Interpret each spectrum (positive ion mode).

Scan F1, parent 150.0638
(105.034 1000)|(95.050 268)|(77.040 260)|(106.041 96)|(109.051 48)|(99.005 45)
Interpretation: No confident match or formula. tR 1.8 min.

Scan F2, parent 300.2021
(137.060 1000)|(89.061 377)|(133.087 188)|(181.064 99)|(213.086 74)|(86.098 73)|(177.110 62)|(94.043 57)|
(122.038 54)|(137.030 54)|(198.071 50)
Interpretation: C12H26O7, seen as [M+NH4]+; assigned to Hexaethylene glycol, OCCOCCOCCOCCOCCOCCO. Likely class: Organooxygen compounds. tR 2.0 min.
Structure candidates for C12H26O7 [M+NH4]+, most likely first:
  Hexaethylene glycol, OCCOCCOCCOCCOCCOCCO, p=93%
  something else, p=7%
Peaks:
  137.060 C8H9O2+
  133.087 C6H13O3+ (*CCOCCOCCO)
  89.061 C4H9O2+ (*CCOCCO)

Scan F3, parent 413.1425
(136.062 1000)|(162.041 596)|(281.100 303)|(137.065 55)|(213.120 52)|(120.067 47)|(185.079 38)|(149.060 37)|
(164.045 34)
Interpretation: C15H20N6O8, seen as [M+H]+. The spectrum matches N6-Threonylcarbamoyladenosine, O1C(CO)C(O)C(O)C1n1cnc2c(NC(=O)NC(C(=O)O)C(C)O)ncnc21 (MSI level 2). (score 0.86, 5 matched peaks). tR 2.2 min.
Peaks:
  120.067 C4H10NO3+ (*NC(C(=O)O)C(C)O)

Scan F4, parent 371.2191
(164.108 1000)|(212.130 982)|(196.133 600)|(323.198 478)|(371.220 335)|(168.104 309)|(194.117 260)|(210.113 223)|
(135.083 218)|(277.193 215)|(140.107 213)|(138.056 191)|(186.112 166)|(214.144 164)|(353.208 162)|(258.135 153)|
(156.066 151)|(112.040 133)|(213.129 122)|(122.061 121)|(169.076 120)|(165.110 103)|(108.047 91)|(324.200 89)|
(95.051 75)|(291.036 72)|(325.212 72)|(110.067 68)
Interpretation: Ion formula probably C18H31N2O6+. tR 2.4 min.
Peaks:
  371.220 C18H31N2O6+ (precursor)
  353.208 C18H29N2O5+ (H2O lost)
  325.212 C17H29N2O4+ (CH2O2 lost)
  323.198 C17H27N2O4+ (CH4O2 lost)
  277.193 C16H25N2O2+ (C2H6O4 lost)
  258.135 C12H20NO5+
  213.129 C15H17O+
  212.130 C11H18NO3+
  210.113 C11H16NO3+
  196.133 C11H18NO2+
  169.076 C8H11NO3+•
  168.104 C9H14NO2+
  164.108 C10H14NO+
  156.066 C7H10NO3+
  140.107 C8H14NO+
  138.056 C7H8NO2+
  135.083 C9H11O+
  122.061 C7H8NO+
  112.040 C5H6NO2+

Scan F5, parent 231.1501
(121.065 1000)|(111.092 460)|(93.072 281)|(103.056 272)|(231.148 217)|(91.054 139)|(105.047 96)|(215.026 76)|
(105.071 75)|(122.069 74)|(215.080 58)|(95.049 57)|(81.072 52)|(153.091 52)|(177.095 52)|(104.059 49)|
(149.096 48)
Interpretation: Composition C14H19N2O+; not identified further. tR 2.8 min.
Peaks:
  121.065 C8H9O+
  111.092 C6H11N2+
  105.071 C8H9+
  103.056 C8H7+
  95.049 C6H7O+
  93.072 C7H9+
  91.054 C7H7+
  81.072 C6H9+

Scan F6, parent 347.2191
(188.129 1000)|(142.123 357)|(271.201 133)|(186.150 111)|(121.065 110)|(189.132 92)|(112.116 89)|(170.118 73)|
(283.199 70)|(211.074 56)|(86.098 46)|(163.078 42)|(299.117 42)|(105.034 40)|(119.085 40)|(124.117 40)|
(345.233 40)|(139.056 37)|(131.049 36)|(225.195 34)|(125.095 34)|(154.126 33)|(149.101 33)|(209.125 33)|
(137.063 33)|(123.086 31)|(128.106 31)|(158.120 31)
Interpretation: Ion C16H31N2O6+, likely [M+H]+ of C16H30N2O6; structure open. tR 2.8 min.
Peaks:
  188.129 C9H18NO3+
  186.150 C10H20NO2+
  170.118 C9H16NO2+
  163.078 C10H11O2+
  142.123 C8H16NO+
  121.065 C8H9O+
  105.034 C7H5O+
  86.098 C5H12N+

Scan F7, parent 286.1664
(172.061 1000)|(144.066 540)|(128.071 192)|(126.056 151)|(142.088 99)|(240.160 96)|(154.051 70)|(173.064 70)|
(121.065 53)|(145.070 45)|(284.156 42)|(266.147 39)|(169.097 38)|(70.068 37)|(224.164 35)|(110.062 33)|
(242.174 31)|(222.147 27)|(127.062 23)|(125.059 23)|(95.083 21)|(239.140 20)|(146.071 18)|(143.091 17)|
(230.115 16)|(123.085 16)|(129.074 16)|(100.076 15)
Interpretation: Ion C14H24NO5+, likely [M+H]+ of C14H23NO5; structure open. tR 2.8 min.
Peaks:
  240.160 C13H22NO3+ (CH2O2 lost)
  172.061 C7H10NO4+
  154.051 C7H8NO3+
  144.066 C6H10NO3+
  142.088 C7H12NO2+
  128.071 C6H10NO2+
  126.056 C6H8NO2+
  121.065 C8H9O+

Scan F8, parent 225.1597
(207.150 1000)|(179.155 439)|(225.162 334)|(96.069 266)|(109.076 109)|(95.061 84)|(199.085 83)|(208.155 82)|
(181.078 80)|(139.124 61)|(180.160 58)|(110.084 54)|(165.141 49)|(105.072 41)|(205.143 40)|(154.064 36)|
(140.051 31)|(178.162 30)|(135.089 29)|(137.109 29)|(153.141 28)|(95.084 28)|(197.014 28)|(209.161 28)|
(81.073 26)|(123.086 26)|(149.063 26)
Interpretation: Ion C12H21N2O2+, likely [M+H]+ of C12H20N2O2; structure open. Likely class: Fatty Acyls. tR 2.8 min.
Structure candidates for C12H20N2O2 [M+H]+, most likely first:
  8-(1-methylimidazol-2-yl)octanoic acid, Cn1ccnc1CCCCCCCC(=O)O, p=50%
  something else, p=50%
Peaks:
  225.162 C12H21N2O2+ (precursor)
  207.150 C12H19N2O+ (H2O lost)
  179.155 C11H19N2+ (CH2O2 lost)
  165.141 C10H17N2+ (C2H4O2 lost)
  139.124 C8H15N2+ (C4H6O2 lost)
  109.076 C6H9N2+
  105.072 C8H9+
  95.061 C5H7N2+

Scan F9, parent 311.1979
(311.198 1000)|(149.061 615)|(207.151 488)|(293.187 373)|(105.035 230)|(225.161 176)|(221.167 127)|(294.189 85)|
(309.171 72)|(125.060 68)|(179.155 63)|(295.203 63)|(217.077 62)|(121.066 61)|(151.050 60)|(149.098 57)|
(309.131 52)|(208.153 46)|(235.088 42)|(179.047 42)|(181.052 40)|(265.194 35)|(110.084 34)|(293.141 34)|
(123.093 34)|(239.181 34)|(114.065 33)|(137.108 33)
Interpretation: Composition C16H27N2O4+; not identified further. tR 3.1 min.
Peaks:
  311.198 C16H27N2O4+ (precursor)
  293.187 C16H25N2O3+ (H2O lost)
  265.194 C15H25N2O2+ (CH2O2 lost)
  225.161 C12H21N2O2+ (C4H6O2 lost)
  221.167 C13H21N2O+ (C3H6O3 lost)
  207.151 C12H19N2O+
  181.052 C9H9O4+
  179.155 C11H19N2+
  149.098 C10H13O+
  149.061 C9H9O2+
  137.108 C8H13N2+
  125.060 C7H9O2+
  123.093 C7H11N2+
  121.066 C8H9O+
  105.035 C7H5O+

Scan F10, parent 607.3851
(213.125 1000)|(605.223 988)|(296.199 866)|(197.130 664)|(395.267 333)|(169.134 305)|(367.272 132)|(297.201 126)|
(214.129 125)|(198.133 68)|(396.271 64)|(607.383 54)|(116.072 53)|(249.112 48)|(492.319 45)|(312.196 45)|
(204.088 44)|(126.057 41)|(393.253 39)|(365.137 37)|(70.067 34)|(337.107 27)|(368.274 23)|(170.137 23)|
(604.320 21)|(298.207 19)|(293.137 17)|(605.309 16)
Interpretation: Ion C30H51N6O7+, likely [M+H]+ of C30H50N6O7; structure open. tR 3.1 min.
Structure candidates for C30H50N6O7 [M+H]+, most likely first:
  CC(C)C(NC(=O)C1CCCN1)C(=O)NC(C(=O)NC(C(=O)N1CCCC1C(=O)N1CCCC1C(=O)O)C(C)C)C(C)C, p=27%
  CC(C)C(N)C(=O)N1CCCC1C(=O)NC(C(=O)NC(C(=O)N1CCCC1C(=O)N1CCCC1C(=O)O)C(C)C)C(C)C (in silico), p=7%
  something else, p=66%
Peaks:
  607.383 C30H51N6O7+ (precursor)
  492.319 C25H42N5O5+
  395.267 C20H35N4O4+
  296.199 C15H26N3O3+
  249.112 C10H13N6O2+
  213.125 C10H17N2O3+
  197.130 C10H17N2O2+
  169.134 C9H17N2O+
  126.057 C6H8NO2+
  116.072 C5H10NO2+

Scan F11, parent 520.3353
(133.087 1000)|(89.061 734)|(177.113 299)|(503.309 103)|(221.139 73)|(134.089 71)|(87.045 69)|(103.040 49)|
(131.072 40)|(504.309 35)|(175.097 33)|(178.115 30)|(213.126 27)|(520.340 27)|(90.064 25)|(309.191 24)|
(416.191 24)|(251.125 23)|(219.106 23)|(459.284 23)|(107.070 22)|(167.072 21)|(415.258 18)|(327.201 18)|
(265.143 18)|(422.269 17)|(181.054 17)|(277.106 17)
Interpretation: [M+NH4]+ of C22H46O12. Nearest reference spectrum undecaethylene glycol, OCCOCCOCCOCCOCCOCCOCCOCCOCCOCCOCCO; the fit is partial, so an isomer is as likely. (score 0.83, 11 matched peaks). tR 3.2 min.
Peaks:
  520.340 C22H50NO12+ (precursor)
  503.309 C22H47O12+ (NH3 lost)
  221.139 C10H21O5+
  177.113 C8H17O4+
  175.097 C8H15O4+
  133.087 C6H13O3+
  131.072 C6H11O3+
  89.061 C4H9O2+
  87.045 C4H7O2+

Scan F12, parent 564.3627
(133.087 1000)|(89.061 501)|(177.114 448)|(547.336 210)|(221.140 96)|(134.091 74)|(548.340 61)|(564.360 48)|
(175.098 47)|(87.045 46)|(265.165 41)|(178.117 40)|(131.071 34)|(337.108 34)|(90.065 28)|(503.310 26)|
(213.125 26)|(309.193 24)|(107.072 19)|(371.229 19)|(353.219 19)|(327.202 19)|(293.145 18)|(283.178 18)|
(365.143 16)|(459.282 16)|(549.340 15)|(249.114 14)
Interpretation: Putatively dodecaethylene glycol (C24H50O13, [M+NH4]+): C(COCCOCCO)OCCOCCOCCOCCOCCOCCOCCOCCOCCO. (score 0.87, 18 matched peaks). tR 3.3 min.
Peaks:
  564.360 C24H54NO13+ (precursor)
  547.336 C24H51O13+ (NH3 lost)
  309.193 C14H29O7+ (*CCOCCOCCOCCOCCOCCOCCO)
  265.165 C12H25O6+ (*CCOCCOCCOCCOCCOCCO)
  221.140 C10H21O5+ (*CCOCCOCCOCCOCCO)
  177.114 C8H17O4+ (*CCOCCOCCOCCO)
  175.098 C8H15O4+
  133.087 C6H13O3+ (*CCOCCOCCO)
  131.071 C6H11O3+
  89.061 C4H9O2+ (*CCOCCO)
  87.045 C4H7O2+

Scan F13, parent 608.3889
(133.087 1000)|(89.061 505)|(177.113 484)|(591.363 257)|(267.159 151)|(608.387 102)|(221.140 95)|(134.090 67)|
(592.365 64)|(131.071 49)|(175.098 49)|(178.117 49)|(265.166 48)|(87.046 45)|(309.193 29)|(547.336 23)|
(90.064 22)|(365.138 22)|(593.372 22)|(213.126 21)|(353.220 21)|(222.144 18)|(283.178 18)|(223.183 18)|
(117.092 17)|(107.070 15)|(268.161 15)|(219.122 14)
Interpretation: Tentative: HO-PEG13-OH (C26H54O14, [M+NH4]+), OCCOCCOCCOCCOCCOCCOCCOCCOCCOCCOCCOCCOCCO, or a close isomer. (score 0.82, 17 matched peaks). tR 3.4 min.
Peaks:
  608.387 C26H58NO14+ (precursor)
  309.193 C14H29O7+
  265.166 C12H25O6+
  221.140 C10H21O5+
  177.113 C8H17O4+
  133.087 C6H13O3+
  117.092 C6H13O2+
  89.061 C4H9O2+
  87.046 C4H7O2+

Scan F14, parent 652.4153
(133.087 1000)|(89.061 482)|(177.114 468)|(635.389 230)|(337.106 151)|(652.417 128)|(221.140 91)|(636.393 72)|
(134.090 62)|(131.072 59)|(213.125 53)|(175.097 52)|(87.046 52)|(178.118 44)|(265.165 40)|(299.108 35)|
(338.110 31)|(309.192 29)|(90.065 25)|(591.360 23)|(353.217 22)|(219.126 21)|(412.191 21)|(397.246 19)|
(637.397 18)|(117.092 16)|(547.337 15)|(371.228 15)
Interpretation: Level 3: C28H58O15 | [M+NH4]+ | HO-PEG14-OH or isomer | OCCOCCOCCOCCOCCOCCOCCOCCOCCOCCOCCOCCOCCOCCO. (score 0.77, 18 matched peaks). tR 3.5 min.
Peaks:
  652.417 C28H62NO15+ (precursor)
  635.389 C28H59O15+ (NH3 lost)
  353.217 C16H33O8+
  309.192 C14H29O7+
  221.140 C10H21O5+
  219.126 C10H19O5+
  177.114 C8H17O4+
  175.097 C8H15O4+
  133.087 C6H13O3+
  131.072 C6H11O3+
  117.092 C6H13O2+
  89.061 C4H9O2+

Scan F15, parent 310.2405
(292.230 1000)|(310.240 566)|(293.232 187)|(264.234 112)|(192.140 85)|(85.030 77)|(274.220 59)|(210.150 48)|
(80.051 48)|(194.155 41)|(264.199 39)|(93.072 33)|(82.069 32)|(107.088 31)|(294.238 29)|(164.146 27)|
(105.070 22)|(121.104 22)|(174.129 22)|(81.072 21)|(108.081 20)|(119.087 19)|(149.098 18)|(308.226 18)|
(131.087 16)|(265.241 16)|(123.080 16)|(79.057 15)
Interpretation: Composition C18H32NO3+; not identified further. tR 4.2 min.
Peaks:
  310.240 C18H32NO3+ (precursor)
  292.230 C18H30NO2+ (H2O lost)
  274.220 C18H28NO+ (2 H2O lost)
  264.234 C17H30NO+ (CH2O2 lost)
  210.150 C12H20NO2+
  194.155 C12H20NO+
  192.140 C12H18NO+
  85.030 C4H5O2+
  80.051 C5H6N+

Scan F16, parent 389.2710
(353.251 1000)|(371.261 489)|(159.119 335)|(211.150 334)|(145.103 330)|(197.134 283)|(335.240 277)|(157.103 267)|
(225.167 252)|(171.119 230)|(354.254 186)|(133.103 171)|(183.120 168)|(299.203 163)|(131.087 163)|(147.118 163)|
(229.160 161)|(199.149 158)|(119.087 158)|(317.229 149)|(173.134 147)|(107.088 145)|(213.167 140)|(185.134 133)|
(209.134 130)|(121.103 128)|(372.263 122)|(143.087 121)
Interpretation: C24H40O6, seen as [M+H-2H2O]+. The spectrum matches 3alpha,6beta,7beta,12alpha-Tetrahydroxy-5beta-cholan-24-oic Acid, CC(CCC(=O)O)C1CCC2C3C(O)C(O)C4CC(O)CCC4(C)C3CC(O)C12C (MSI level 2). Could also be 1beta-Hydroxycholic acid (CC(CCC(=O)O)C1CCC2C3C(O)CC4CC(O)CC(O)C4(C)C3CC(O)C12C). tR 4.2 min.
Peaks:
  371.261 C24H35O3+ (H2O lost)
  353.251 C24H33O2+ (2 H2O lost)
  335.240 C24H31O+ (3 H2O lost)
  317.229 C24H29+ (H8O4 lost)
  229.160 C16H21O+
  225.167 C17H21+
  213.167 C16H21+
  211.150 C16H19+
  209.134 C16H17+
  199.149 C15H19+
  197.134 C15H17+
  185.134 C14H17+
  173.134 C13H17+
  171.119 C13H15+
  159.119 C12H15+
  157.103 C12H13+
  147.118 C11H15+
  145.103 C11H13+
  143.087 C11H11+
  133.103 C10H13+
  131.087 C10H11+
  119.087 C9H11+

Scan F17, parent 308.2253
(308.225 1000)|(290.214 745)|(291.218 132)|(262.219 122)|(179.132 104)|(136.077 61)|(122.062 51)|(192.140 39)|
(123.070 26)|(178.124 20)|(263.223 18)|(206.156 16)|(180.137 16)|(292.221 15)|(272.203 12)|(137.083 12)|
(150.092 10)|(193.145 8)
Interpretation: Ion C18H30NO3+, likely [M+H]+ of C18H29NO3; structure open. tR 4.2 min.
Peaks:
  308.225 C18H30NO3+ (precursor)
  290.214 C18H28NO2+ (H2O lost)
  262.219 C17H28NO+ (CH2O2 lost)
  192.140 C12H18NO+
  179.132 C11H17NO+•
  136.077 C8H10NO+
  122.062 C7H8NO+

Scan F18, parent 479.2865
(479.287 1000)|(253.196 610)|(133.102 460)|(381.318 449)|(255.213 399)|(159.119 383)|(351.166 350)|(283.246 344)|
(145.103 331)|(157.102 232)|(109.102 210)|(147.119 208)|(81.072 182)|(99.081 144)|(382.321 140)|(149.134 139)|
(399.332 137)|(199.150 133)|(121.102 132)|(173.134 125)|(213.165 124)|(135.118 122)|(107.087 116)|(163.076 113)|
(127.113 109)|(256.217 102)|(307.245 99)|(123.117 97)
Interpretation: Ion formula probably C27H43O5S+. tR 4.5 min.
Peaks:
  479.287 C27H43O5S+ (precursor)
  381.318 C27H41O+ (H2O4S lost)
  351.166 C19H27O4S+
  307.245 C23H31+
  255.213 C19H27+
  253.196 C19H25+
  213.165 C16H21+
  199.150 C15H19+
  173.134 C13H17+
  163.076 C10H11O2+
  157.102 C12H13+
  149.134 C11H17+
  147.119 C11H15+
  145.103 C11H13+
  135.118 C10H15+
  133.102 C10H13+
  127.113 C8H15O+
  123.117 C9H15+
  121.102 C9H13+
  109.102 C8H13+
  107.087 C8H11+
  99.081 C6H11O+

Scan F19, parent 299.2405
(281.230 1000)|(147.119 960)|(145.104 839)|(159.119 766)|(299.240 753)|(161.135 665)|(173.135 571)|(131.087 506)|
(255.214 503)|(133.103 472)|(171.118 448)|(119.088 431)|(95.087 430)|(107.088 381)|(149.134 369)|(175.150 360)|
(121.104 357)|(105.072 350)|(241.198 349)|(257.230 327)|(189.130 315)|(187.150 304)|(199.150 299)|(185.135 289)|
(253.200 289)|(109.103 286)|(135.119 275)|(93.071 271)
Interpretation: Composition C21H31O+; not identified further. tR 4.6 min.
Structure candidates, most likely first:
  CC(=O)C1(O)CCC2C3CCC4CC(O)CCC4(C)C3CCC21C as [M+H-2H2O]+, p=27%
  5beta-pregnan-3,20-dione, CC(=O)C1CCC2C3CCC4CC(=O)CCC4(C)C3CCC12C as [M+H-H2O]+, p=14%
  something else, p=59%
Peaks:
  299.240 C21H31O+ (precursor)
  281.230 C21H29+ (H2O lost)
  257.230 C19H29+ (C2H2O lost)
  255.214 C19H27+ (C2H4O lost)
  241.198 C18H25+ (C3H6O lost)
  199.150 C15H19+
  189.130 C13H17O+
  187.150 C14H19+
  185.135 C14H17+
  175.150 C13H19+
  171.118 C13H15+
  149.134 C11H17+
  135.119 C10H15+
  133.103 C10H13+
  131.087 C10H11+
  105.072 C8H9+
  93.071 C7H9+

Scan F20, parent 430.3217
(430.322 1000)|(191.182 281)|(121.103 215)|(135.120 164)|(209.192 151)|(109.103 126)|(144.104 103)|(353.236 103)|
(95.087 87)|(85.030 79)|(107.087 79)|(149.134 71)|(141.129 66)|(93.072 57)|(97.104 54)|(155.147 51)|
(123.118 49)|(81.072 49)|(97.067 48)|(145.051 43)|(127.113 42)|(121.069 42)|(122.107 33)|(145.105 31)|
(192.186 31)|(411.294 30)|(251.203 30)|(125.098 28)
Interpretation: Composition C23H44NO6+; not identified further. tR 5.2 min.
Peaks:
  430.322 C23H44NO6+ (precursor)
  353.236 C20H33O5+ (C3H11NO lost)
  251.203 C16H27O2+
  209.192 C14H25O+
  191.182 C14H23+
  149.134 C11H17+
  145.051 C6H9O4+
  141.129 C9H17O+
  127.113 C8H15O+
  125.098 C8H13O+
  123.118 C9H15+
  121.103 C9H13+
  109.103 C8H13+
  107.087 C8H11+
  95.087 C7H11+

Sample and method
Organism: Homo sapiens
Mass spectrometer: maXis
Preparation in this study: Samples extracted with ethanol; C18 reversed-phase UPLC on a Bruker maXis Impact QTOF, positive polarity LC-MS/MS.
This injection: material: feces; method: C18 RP-UPLC maXis Impact positive mode; clinical group: healthy late preterm infant
Keywords: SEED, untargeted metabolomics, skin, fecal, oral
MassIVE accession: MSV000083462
